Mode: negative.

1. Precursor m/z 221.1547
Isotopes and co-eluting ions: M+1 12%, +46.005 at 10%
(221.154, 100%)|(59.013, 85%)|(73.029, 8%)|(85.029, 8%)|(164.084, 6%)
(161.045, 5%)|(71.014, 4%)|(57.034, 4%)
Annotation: Composition C14H21O2-; not identified further. Likely class: Benzene and substituted derivatives. Estimated probability 1.00. tR 2.1 min. CE 35.
Peak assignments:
  221.154 C14H21O2- (precursor)
  85.029 C4H5O2-
  73.029 C3H5O2-
  71.014 C3H3O2-
  59.013 C2H3O2-
  57.034 C3H5O-

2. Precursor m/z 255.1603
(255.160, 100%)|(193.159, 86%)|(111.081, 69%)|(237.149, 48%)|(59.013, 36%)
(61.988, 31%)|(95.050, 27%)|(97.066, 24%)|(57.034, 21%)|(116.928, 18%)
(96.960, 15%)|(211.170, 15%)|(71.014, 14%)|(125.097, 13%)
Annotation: Composition C14H23O4-; not identified further. Likely class: Fatty Acyls. Estimated probability 1.00. tR 2.1 min. CE 35.
Peak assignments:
  255.160 C14H23O4- (precursor)
  211.170 C13H23O2- (loss of CO2)
  193.159 C13H21O- (loss of CH2O3)
  125.097 C8H13O-
  111.081 C7H11O-
  97.066 C6H9O-
  95.050 C6H7O-
  71.014 C3H3O2-
  59.013 C2H3O2-
  57.034 C3H5O-

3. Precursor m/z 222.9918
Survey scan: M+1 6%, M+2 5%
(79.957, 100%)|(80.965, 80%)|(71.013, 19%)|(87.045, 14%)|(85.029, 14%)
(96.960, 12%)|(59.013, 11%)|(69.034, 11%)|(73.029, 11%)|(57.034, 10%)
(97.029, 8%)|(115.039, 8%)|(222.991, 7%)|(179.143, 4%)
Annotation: Likely formula C6H8O7S ([M-H]-, ion C6H7O7S-). Estimated probability 0.99. tR 2.1 min. CE 35.
Peak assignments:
  222.991 C6H7O7S- (precursor)
  115.039 C5H7O3-
  97.029 C5H5O2-
  96.960 HO4S-
  87.045 C4H7O2-
  85.029 C4H5O2-
  80.965 HO3S-
  73.029 C3H5O2-
  71.013 C3H3O2-
  69.034 C4H5O-
  59.013 C2H3O2-
  57.034 C3H5O-

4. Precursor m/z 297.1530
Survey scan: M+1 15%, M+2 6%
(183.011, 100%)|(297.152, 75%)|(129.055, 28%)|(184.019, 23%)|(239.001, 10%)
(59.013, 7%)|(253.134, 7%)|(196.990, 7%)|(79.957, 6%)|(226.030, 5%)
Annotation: Likely formula C16H26O3S ([M-H]-, ion C16H25O3S-). Likely class: Benzene and substituted derivatives. Estimated probability 0.94. tR 2.1 min. CE 35.
Ranked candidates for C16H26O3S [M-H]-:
  4-decan-3-ylbenzenesulfonic acid, CCCCCCCC(CC)c1ccc(S(=O)(=O)O)cc1: 0.11
  4-decan-2-ylbenzenesulfonic acid, CCCCCCCCC(C)c1ccc(S(=O)(=O)O)cc1: 0.07
  4-decylbenzenesulfonic acid, CCCCCCCCCCc1ccc(S(=O)(=O)O)cc1: 0.05
  4-decan-5-ylbenzenesulfonic acid, CCCCCC(CCCC)c1ccc(S(=O)(=O)O)cc1: 0.04
  C10-LAS, CCCCCCC(CCC)c1ccc(S(=O)(=O)O)cc1: 0.04
  other: 0.69
Peak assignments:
  297.152 C16H25O3S- (precursor)
  184.019 C8H8O3S-•
  183.011 C8H7O3S-
  129.055 C6H9O3-
  59.013 C2H3O2-

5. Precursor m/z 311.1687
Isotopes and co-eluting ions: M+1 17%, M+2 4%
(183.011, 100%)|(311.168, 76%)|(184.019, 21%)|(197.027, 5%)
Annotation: Likely formula C17H28O3S ([M-H]-, ion C17H27O3S-). Likely class: Benzene and substituted derivatives. Estimated probability 0.99. tR 2.1 min. CE 35.
Ranked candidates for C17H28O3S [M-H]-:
  4-undecan-3-ylbenzenesulfonic acid, CCCCCCCCC(CC)c1ccc(S(=O)(=O)O)cc1: 0.13
  4-undecan-6-ylbenzenesulfonic acid, CCCCCC(CCCCC)c1ccc(S(=O)(=O)O)cc1: 0.11
  C11-LAS, CCCCCCC(CCCC)c1ccc(S(=O)(=O)O)cc1: 0.07
  4-undecan-2-ylbenzenesulfonic acid, CCCCCCCCCC(C)c1ccc(S(=O)(=O)O)cc1: 0.07
  other: 0.62
Peak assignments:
  311.168 C17H27O3S- (precursor)
  197.027 C9H9O3S-
  184.019 C8H8O3S-•
  183.011 C8H7O3S-

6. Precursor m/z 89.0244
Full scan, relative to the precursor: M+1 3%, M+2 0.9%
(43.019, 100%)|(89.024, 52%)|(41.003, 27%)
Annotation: Composition C3H5O3-; not identified further. Estimated probability 1.00. tR 2.1 min. CE 35.
Peak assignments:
  89.024 C3H5O3- (precursor)
  43.019 C2H3O- (loss of CH2O2)
  41.003 C2HO- (loss of CH4O2)

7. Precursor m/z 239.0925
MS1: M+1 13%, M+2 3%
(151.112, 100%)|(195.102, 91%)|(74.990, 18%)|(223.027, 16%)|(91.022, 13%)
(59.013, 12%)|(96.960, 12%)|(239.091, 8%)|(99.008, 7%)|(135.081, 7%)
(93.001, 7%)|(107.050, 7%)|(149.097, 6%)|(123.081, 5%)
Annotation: Likely formula C12H16O5 ([M-H]-, ion C12H15O5-). Estimated probability 0.99. tR 2.1 min. CE 35.
Ranked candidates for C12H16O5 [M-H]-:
  CMPF, CCCc1oc(CCC(=O)O)c(C(=O)O)c1C: 0.30
  2-carboxyethyl-5-furanpentanoic acid, O=C(O)CCCCc1ccc(CCC(=O)O)o1: 0.04
  5-(2-carboxyethyl)-3-methyl-4-propylfuran-2-carboxylic acid, CCCc1c(CCC(=O)O)oc(C(=O)O)c1C: 0.04
  other: 0.62
Peak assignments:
  239.091 C12H15O5- (precursor)
  195.102 C11H15O3- (loss of CO2)
  151.112 C10H15O- (loss of C2O4)
  149.097 C10H13O- (loss of C2H2O4)
  135.081 C9H11O-
  123.081 C8H11O-
  107.050 C7H7O-
  99.008 C4H3O3-
  59.013 C2H3O2-

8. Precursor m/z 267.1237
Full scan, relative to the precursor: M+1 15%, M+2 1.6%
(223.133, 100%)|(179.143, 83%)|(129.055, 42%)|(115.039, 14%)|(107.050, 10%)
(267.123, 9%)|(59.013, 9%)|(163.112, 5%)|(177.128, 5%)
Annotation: Likely formula C14H20O5 ([M-H]-, ion C14H19O5-). Estimated probability 0.99. tR 2.1 min. CE 35.
Ranked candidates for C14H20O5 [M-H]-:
  CCCCCc1oc(CCC(=O)O)c(C(=O)O)c1C: 0.43
  2-(2-carboxyethyl)-4,5-dipropylfuran-3-carboxylic acid, CCCc1oc(CCC(=O)O)c(C(=O)O)c1CCC: 0.04
  other: 0.53
Peak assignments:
  267.123 C14H19O5- (precursor)
  223.133 C13H19O3- (loss of CO2)
  179.143 C12H19O- (loss of C2O4)
  177.128 C12H17O- (loss of C2H2O4)
  163.112 C11H15O-
  129.055 C6H9O3-
  115.039 C5H7O3-
  107.050 C7H7O-
  59.013 C2H3O2-

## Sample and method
Organism: Homo sapiens
Acquired on: Thermo Orbitrap Fusion Lumos Tribrid
Study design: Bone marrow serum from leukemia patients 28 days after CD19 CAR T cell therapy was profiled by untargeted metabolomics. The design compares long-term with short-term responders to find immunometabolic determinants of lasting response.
Sample: time: day 28 after CAR T infusion; treatment: CD19 CAR T cell therapy; material: bone marrow serum; method: HILIC negative; clinical group: leukemia, short-term responder to CD19 CAR T therapy
Title: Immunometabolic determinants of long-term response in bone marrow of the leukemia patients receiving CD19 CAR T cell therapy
